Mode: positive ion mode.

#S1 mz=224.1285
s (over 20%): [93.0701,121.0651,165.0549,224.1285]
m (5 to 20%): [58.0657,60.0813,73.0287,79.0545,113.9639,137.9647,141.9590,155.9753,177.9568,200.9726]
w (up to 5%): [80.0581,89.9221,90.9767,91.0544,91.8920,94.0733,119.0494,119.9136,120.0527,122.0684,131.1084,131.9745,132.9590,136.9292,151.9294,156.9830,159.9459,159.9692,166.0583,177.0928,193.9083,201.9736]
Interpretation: Composition C12H18NO3+; not identified further. RT 0.1 min.
Assigned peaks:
58.0657 = C3H8N+ loss of C9H10O3
60.0813 = C3H10N+ loss of C9H8O3
73.0287 = C3H5O2+ loss of C9H13NO
79.0545 = C6H7+ loss of C6H11NO3
91.0544 = C7H7+ loss of C5H11NO3
93.0701 = C7H9+ loss of C5H9NO3
119.0494 = C8H7O+ loss of C4H11NO2
121.0651 = C8H9O+ loss of C4H9NO2
165.0549 = C9H9O3+ loss of C3H9N
224.1285 = precursor

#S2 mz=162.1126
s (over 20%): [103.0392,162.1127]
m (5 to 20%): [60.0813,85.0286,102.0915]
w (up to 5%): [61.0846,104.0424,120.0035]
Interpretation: Composition C7H16NO3+; not identified further. RT 0.3 min.
Assigned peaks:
60.0813 = C3H10N+ loss of C4H6O3
85.0286 = C4H5O2+ loss of C3H11NO
102.0915 = C5H12NO+ loss of C2H4O2
103.0392 = C4H7O3+ loss of C3H9N
162.1127 = precursor

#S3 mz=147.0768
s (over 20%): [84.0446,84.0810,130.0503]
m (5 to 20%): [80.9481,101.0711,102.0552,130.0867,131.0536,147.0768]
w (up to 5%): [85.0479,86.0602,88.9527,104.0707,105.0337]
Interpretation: C5H10N2O3, seen as [M+H]+. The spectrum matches Glutamine, C(N)(CCC(=N)O)C(=O)O (MSI level 2). RT 0.4 min.
Assigned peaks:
84.0446 = C4H6NO+ loss of CH5NO2
101.0711 = C4H9N2O+ loss of CH2O2
102.0552 = C4H8NO2+ loss of CH3NO
130.0503 = C5H8NO3+ loss of NH3
147.0768 = precursor

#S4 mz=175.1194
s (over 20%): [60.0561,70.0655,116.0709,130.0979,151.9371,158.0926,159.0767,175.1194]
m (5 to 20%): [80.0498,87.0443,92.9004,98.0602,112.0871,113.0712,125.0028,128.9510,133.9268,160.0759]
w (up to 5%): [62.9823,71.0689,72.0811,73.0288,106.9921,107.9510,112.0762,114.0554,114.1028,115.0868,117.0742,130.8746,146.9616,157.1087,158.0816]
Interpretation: Level 3: C6H14N4O2 | [M+H]+ | Arginine or isomer | N=C(N)NCCCC(N)C(=O)O. RT 0.5 min.
Assigned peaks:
70.0655 = C4H8N+ loss of C2H7N3O2
72.0811 = C4H10N+ loss of C2H5N3O2
112.0871 = C5H10N3+ loss of CH5NO2
113.0712 = C5H9N2O+ loss of CH6N2O
114.1028 = C5H12N3+ loss of CH3NO2
115.0868 = C5H11N2O+ loss of CH4N2O
116.0709 = C5H10NO2+ loss of CH5N3
130.0979 = C5H12N3O+ loss of CH3NO
157.1087 = C6H13N4O+ loss of H2O
158.0926 = C6H12N3O2+ loss of NH3
175.1194 = precursor

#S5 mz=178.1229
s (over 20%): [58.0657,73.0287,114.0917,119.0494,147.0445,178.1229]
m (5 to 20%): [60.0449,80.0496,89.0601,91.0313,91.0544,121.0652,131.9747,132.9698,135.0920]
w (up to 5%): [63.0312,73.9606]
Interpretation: Composition C11H16NO+; not identified further. RT 0.6 min.
Assigned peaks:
58.0657 = C3H8N+ loss of C8H8O
60.0449 = C2H6NO+ loss of C9H10
80.0496 = C5H6N+ loss of C6H10O
91.0544 = C7H7+ loss of C4H9NO
114.0917 = C6H12NO+ loss of C5H4
119.0494 = C8H7O+ loss of C3H9N
121.0652 = C8H9O+ loss of C3H7N
178.1229 = precursor

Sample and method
Species: Homo sapiens
Mass spectrometer: Q Exactive
Material: serum
Dataset: U19 T1000 Serum Untargeted Metabolomics
Repository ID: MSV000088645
